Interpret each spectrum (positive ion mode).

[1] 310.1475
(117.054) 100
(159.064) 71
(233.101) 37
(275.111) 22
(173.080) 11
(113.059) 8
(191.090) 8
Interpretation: C12H24NO8+; most likely C12H20O8 as [M+NH4]+. No structure assigned. Class: Glycerolipids. RT = 4.5 min.
Annotated peaks: 113.059: C6H9O2+; 117.054: C5H9O3+; 159.064: C7H11O4+; 173.080: C8H13O4+; 191.090: C8H15O5+; 233.101: C10H17O6+ (C2H7NO2 lost); 275.111: C12H19O7+ (H2O + NH3 lost)
Possible structures for C12H20O8 [M+NH4]+ (probability): [3-(2,3-diacetyloxypropoxy)-2-hydroxypropyl] acetate, CC(=O)OCC(O)COCC(COC(C)=O)OC(C)=O: 23%; CC(=O)OCC(COCC(CO)OC(C)=O)OC(C)=O: 21%; not listed: 56%

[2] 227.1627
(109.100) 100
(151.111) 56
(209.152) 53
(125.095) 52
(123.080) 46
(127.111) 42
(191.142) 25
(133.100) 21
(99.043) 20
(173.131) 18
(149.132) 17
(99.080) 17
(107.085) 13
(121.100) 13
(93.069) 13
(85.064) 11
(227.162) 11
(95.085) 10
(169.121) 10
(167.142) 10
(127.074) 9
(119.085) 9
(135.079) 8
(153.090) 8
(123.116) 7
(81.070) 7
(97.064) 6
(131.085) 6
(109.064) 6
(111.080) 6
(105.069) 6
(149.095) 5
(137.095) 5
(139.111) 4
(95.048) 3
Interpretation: Level 3: related to the [M+H]+ ion of 7-methylidene-10-oxo-4-propan-2-ylundec-5-enoic acid, C=C(C=CC(CCC(=O)O)C(C)C)CCC(C)=O, with -C2H2 (-26.0157 Da). Likely C13H22O3, observed as [M+H]+. The formula is firmer than the structure. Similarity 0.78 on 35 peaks. RT = 4.6 min.
Annotated peaks: 81.070: C6H9+; 85.064: C5H9O+; 93.069: C7H9+; 95.048: C6H7O+; 95.085: C7H11+; 97.064: C6H9O+; 99.043: C5H7O2+; 105.069: C8H9+; 107.085: C8H11+; 109.064: C7H9O+; 109.100: C8H13+; 111.080: C7H11O+; 119.085: C9H11+; 121.100: C9H13+; 123.080: C8H11O+; 123.116: C9H15+; 127.074: C7H11O2+; 127.111: C8H15O+; 131.085: C10H11+ (C3H12O3 lost); 133.100: C10H13+ (C3H10O3 lost); 137.095: C9H13O+ (C4H10O2 lost); 139.111: C9H15O+ (C4H8O2 lost); 149.095: C10H13O+ (C3H10O2 lost); 149.132: C11H17+ (C2H6O3 lost); 151.111: C10H15O+ (C3H8O2 lost); 153.090: C9H13O2+ (C4H10O lost); 167.142: C11H19O+ (C2H4O2 lost); 169.121: C10H17O2+ (C3H6O lost); 173.131: C13H17+ (3 H2O lost); 191.142: C13H19O+ (2 H2O lost); 209.152: C13H21O2+ (H2O lost); 227.162: C13H23O3+ (precursor)

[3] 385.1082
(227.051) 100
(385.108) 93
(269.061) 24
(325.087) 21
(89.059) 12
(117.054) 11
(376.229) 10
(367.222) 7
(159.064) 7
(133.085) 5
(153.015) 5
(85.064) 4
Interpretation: C15H22NaO10+; most likely C15H22O10 as [M+Na]+. No structure assigned. RT = 4.6 min.
Annotated peaks: 89.059: C4H9O2+; 117.054: C5H9O3+; 133.085: C6H13O3+; 153.015: C5H6NaO4+; 159.064: C7H11O4+; 227.051: C8H12NaO6+; 269.061: C10H14NaO7+; 325.087: C13H18NaO8+ (C2H4O2 lost); 385.108: C15H22NaO10+ (precursor)

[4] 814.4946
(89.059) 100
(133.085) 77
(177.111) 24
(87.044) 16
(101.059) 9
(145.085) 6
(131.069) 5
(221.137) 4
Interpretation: C35H76NO19+; most likely C35H72O19 as [M+NH4]+. No structure assigned. RT = 4.7 min.
Annotated peaks: 87.044: C4H7O2+; 89.059: C4H9O2+; 101.059: C5H9O2+; 131.069: C6H11O3+; 133.085: C6H13O3+; 145.085: C7H13O3+; 177.111: C8H17O4+
Possible structures for C35H72O19 [M+NH4]+ (probability): OCCOCCOCCOCCOCCOCCOCCOCCOCCOCCOCCOCCOCCOCCOCCOCCOCC(O)CO (in silico): 8%; OCCOCCOCCOCCOCC(COCCOCCOCCO)(COCCOCCOCCOCCO)COCCOCCOCCOCCO: 5%; not listed: 87%

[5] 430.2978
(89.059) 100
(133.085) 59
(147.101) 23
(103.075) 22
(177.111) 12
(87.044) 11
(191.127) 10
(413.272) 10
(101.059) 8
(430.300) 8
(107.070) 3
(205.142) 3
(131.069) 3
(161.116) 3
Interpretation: C19H44NO9+; most likely C19H40O9 as [M+NH4]+. No structure assigned. RT = 4.7 min.
Annotated peaks: 87.044: C4H7O2+; 89.059: C4H9O2+; 101.059: C5H9O2+; 103.075: C5H11O2+; 133.085: C6H13O3+; 147.101: C7H15O3+; 177.111: C8H17O4+; 191.127: C9H19O4+; 413.272: C19H41O9+ (NH3 lost); 430.300: C19H44NO9+ (precursor)

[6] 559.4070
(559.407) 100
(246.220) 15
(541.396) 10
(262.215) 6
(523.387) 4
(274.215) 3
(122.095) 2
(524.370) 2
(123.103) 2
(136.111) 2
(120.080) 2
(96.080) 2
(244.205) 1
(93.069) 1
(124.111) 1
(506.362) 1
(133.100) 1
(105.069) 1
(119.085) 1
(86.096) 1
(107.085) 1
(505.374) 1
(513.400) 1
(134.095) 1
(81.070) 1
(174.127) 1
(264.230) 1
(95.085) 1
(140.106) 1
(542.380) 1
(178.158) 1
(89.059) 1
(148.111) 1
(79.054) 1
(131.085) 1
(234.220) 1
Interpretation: Ion formula C33H55N2O5+; adduct and structure open. RT = 4.7 min.
Annotated peaks: 79.054: C6H7+; 81.070: C6H9+; 86.096: C5H12N+; 93.069: C7H9+; 95.085: C7H11+; 96.080: C6H10N+; 105.069: C8H9+; 107.085: C8H11+; 119.085: C9H11+; 120.080: C8H10N+; 122.095: C8H12N+; 124.111: C8H14N+; 131.085: C10H11+; 133.100: C10H13+; 134.095: C9H12N+; 136.111: C9H14N+; 140.106: C8H14NO+; 148.111: C10H14N+; 174.127: C12H16N+; 178.158: C12H20N+; 244.205: C17H26N+; 246.220: C17H28N+; 262.215: C17H28NO+; 264.230: C17H30NO+; 274.215: C18H28NO+; 505.374: C33H49N2O2+ (3 H2O lost); 513.400: C32H53N2O3+ (CH2O2 lost); 523.387: C33H51N2O3+ (2 H2O lost); 524.370: C33H50NO4+ (H2O + NH3 lost); 541.396: C33H53N2O4+ (H2O lost); 542.380: C33H52NO5+ (NH3 lost); 559.407: C33H55N2O5+ (precursor)

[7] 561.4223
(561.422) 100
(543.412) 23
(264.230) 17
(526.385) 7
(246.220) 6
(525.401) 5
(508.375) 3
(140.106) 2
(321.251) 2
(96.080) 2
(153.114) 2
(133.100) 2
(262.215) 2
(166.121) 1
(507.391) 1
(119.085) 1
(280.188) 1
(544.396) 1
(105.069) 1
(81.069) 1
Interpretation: Ion formula C33H57N2O5+; adduct and structure open. RT = 4.8 min.
Annotated peaks: 96.080: C6H10N+; 133.100: C10H13+; 140.106: C8H14NO+; 166.121: C10H16NO+; 246.220: C17H28N+; 262.215: C17H28NO+; 264.230: C17H30NO+; 321.251: C19H33N2O2+; 507.391: C33H51N2O2+ (3 H2O lost); 508.375: C33H50NO3+ (2 H2O + NH3 lost); 525.401: C33H53N2O3+ (2 H2O lost); 526.385: C33H52NO4+ (H2O + NH3 lost); 543.412: C33H55N2O4+ (H2O lost); 561.422: C33H57N2O5+ (precursor)

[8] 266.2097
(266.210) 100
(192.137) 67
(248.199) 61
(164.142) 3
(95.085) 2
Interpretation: C16H28NO2+; most likely C16H27NO2 as [M+H]+. No structure assigned. RT = 4.8 min.
Annotated peaks: 164.142: C11H18N+; 192.137: C12H18NO+ (C4H10O lost); 248.199: C16H26NO+ (H2O lost); 266.210: C16H28NO2+ (precursor)

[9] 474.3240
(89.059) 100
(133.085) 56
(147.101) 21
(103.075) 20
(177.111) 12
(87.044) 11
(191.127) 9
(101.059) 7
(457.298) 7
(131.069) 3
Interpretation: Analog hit: undecaethylene glycol | OCCOCCOCCOCCOCCOCCOCCOCCOCCOCCOCCO | [M+NH4]+ | delta -46.0055 | -CH2O2. Likely C21H44O10, observed as [M+NH4]+. The link is tentative. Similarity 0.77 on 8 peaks. RT = 4.8 min.
Annotated peaks: 87.044: C4H7O2+; 89.059: C4H9O2+; 131.069: C6H11O3+; 133.085: C6H13O3+; 177.111: C8H17O4+; 457.298: C21H45O10+ (NH3 lost)

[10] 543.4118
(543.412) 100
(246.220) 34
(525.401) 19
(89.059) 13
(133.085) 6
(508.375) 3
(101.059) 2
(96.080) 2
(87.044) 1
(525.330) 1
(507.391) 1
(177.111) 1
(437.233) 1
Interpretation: Ion formula C33H55N2O4+; adduct and structure open. RT = 4.9 min.
Annotated peaks: 87.044: C4H7O2+; 96.080: C6H10N+; 101.059: C5H9O2+; 246.220: C17H28N+; 508.375: C33H50NO3+ (H2O + NH3 lost); 525.401: C33H53N2O3+ (H2O lost); 543.412: C33H55N2O4+ (precursor)

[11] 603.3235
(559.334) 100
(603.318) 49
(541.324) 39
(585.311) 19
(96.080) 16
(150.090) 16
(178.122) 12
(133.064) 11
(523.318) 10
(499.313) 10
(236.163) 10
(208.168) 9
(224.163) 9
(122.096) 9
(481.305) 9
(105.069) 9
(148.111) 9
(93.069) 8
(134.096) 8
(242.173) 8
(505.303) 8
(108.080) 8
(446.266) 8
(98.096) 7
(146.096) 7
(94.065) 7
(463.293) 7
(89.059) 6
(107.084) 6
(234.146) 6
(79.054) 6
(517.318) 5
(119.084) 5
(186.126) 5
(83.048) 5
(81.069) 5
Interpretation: Best ion formula, uncertain: C32H47N2O9+. RT = 5.0 min.
Annotated peaks: 79.054: C6H7+; 81.069: C6H9+; 83.048: C5H7O+; 93.069: C7H9+; 94.065: C6H8N+; 96.080: C6H10N+; 98.096: C6H12N+; 105.069: C8H9+; 107.084: C8H11+; 108.080: C7H10N+; 119.084: C9H11+; 122.096: C8H12N+; 133.064: C9H9O+; 134.096: C9H12N+; 146.096: C10H12N+; 148.111: C10H14N+; 150.090: C9H12NO+; 178.122: C11H16NO+; 186.126: C13H16N+; 208.168: C13H22NO+; 224.163: C13H22NO2+; 236.163: C14H22NO2+; 242.173: C13H24NO3+; 446.266: C29H36NO3+; 463.293: C29H39N2O3+; 499.313: C29H43N2O5+; 505.303: C31H41N2O4+ (CH6O5 lost); 541.324: C31H45N2O6+ (CH2O3 lost); 559.334: C31H47N2O7+ (CO2 lost); 603.318: C32H47N2O9+ (precursor)

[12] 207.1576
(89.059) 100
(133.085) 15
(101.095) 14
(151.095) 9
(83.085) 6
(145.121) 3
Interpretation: Ion formula C10H23O4+; adduct and structure open. RT = 5.0 min.
Annotated peaks: 83.085: C6H11+; 89.059: C4H9O2+; 101.095: C6H13O+; 133.085: C6H13O3+ (C4H10O lost); 151.095: C6H15O4+ (C4H8 lost)

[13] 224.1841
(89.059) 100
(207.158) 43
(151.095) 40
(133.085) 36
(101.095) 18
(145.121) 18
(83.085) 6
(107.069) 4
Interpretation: [M+NH4]+ of C10H22O4: Triethylene glycol monobutyl ether, CCCCOCCOCCOCCO. RT = 5.0 min.
Annotated peaks: 83.085: C6H11+; 89.059: C4H9O2+ (*CCOCCO); 101.095: C6H13O+ (*CCOCCCC); 145.121: C8H17O2+ (*CCOCCOCCCC); 151.095: C6H15O4+ (*OCCOCCOCCO); 207.158: C10H23O4+ (NH3 lost)
Possible structures for C10H22O4 [M+NH4]+ (probability): Triethylene glycol monobutyl ether, CCCCOCCOCCOCCO: 96%; not listed: 4%

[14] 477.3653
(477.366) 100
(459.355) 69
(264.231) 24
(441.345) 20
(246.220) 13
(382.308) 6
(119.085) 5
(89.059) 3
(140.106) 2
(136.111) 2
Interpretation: C28H49N2O4+; most likely C28H48N2O4 as [M+H]+. No structure assigned. RT = 5.2 min.
Annotated peaks: 119.085: C9H11+; 246.220: C17H28N+; 264.231: C17H30NO+; 382.308: C26H40NO+ (C2H9NO3 lost); 441.345: C28H45N2O2+ (2 H2O lost); 459.355: C28H47N2O3+ (H2O lost); 477.366: C28H49N2O4+ (precursor)

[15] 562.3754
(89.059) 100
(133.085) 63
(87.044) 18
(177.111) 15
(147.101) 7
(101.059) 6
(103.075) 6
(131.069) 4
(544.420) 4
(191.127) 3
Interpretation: C25H56NO12+; most likely C25H52O12 as [M+NH4]+. No structure assigned. RT = 5.2 min.
Annotated peaks: 87.044: C4H7O2+; 89.059: C4H9O2+; 101.059: C5H9O2+; 103.075: C5H11O2+; 131.069: C6H11O3+; 133.085: C6H13O3+; 147.101: C7H15O3+; 177.111: C8H17O4+
Possible structures for C25H52O12 [M+NH4]+ (probability): CC(C)OCCOCCOCCOCCOCCOCCOCCOCCOCCOCCOCCO: 6%; CCOCCOCCOCCOCCOCCOCCOCCOCCOCCOCCOCCOC: 5%; CC(COCCOCCOCCOCCOCCO)OCC(C)OCC(C)OCCOCCOCCO (in silico): 4%; not listed: 85%

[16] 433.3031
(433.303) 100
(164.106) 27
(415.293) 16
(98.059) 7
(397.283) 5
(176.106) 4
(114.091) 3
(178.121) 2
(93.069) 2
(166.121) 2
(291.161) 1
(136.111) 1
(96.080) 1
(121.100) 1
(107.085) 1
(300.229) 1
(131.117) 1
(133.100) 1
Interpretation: Ion formula C25H41N2O4+; adduct and structure open. RT = 5.3 min.
Annotated peaks: 93.069: C7H9+; 96.080: C6H10N+; 98.059: C5H8NO+; 114.091: C6H12NO+; 121.100: C9H13+; 136.111: C9H14N+; 164.106: C10H14NO+; 166.121: C10H16NO+; 176.106: C11H14NO+; 178.121: C11H16NO+; 397.283: C25H37N2O2+ (2 H2O lost); 415.293: C25H39N2O3+ (H2O lost); 433.303: C25H41N2O4+ (precursor)

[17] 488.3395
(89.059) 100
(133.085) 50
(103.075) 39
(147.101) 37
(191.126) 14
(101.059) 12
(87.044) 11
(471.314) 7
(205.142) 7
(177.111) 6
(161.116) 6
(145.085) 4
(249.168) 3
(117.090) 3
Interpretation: C22H50NO10+; most likely C22H46O10 as [M+NH4]+. No structure assigned. Class: Organooxygen compounds. RT = 5.3 min.
Annotated peaks: 87.044: C4H7O2+; 89.059: C4H9O2+; 101.059: C5H9O2+; 103.075: C5H11O2+; 133.085: C6H13O3+; 147.101: C7H15O3+; 161.116: C8H17O3+; 177.111: C8H17O4+; 191.126: C9H19O4+; 205.142: C10H21O4+; 471.314: C22H47O10+ (NH3 lost)
Possible structures for C22H46O10 [M+NH4]+ (probability): CCCOCCOCCOCCOCCOCCOCCOCCOCCOCCOC: 28%; COCCOCCOCCOCCOCCOCCOCCOCCOCCOC(C)C: 11%; not listed: 61%

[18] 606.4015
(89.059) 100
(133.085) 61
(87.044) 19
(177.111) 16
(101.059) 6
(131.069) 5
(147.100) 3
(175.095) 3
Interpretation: C27H60NO13+; most likely C27H56O13 as [M+NH4]+. No structure assigned. RT = 5.3 min.
Annotated peaks: 87.044: C4H7O2+; 89.059: C4H9O2+; 101.059: C5H9O2+; 131.069: C6H11O3+; 133.085: C6H13O3+; 177.111: C8H17O4+

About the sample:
Source given for the study: environmental samples
Mass spectrometer: Q Exactive
Study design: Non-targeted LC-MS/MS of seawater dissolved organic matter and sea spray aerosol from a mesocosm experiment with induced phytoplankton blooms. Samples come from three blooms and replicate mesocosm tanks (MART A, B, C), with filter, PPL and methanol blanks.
This injection: setting: BEAST 2018 mesocosm experiment; material: sea spray aerosol; bloom: 2; time: time point A
Dataset: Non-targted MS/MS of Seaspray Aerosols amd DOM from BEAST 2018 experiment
